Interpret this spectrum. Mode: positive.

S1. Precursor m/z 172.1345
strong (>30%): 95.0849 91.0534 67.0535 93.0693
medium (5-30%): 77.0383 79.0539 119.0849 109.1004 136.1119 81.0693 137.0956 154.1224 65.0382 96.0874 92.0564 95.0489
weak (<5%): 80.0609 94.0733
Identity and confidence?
Ion formula C9H18NO2+; adduct and structure open. RT = 64 s

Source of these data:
Species: Homo sapiens
Acquired on: maXis
Study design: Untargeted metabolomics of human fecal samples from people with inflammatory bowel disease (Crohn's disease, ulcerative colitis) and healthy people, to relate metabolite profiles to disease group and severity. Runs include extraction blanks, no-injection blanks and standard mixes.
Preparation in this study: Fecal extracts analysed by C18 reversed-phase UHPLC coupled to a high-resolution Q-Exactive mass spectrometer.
Sample: material: feces; clinical group: Crohn's disease
Title: IBD Severity Part 2 Human Samples
Accession: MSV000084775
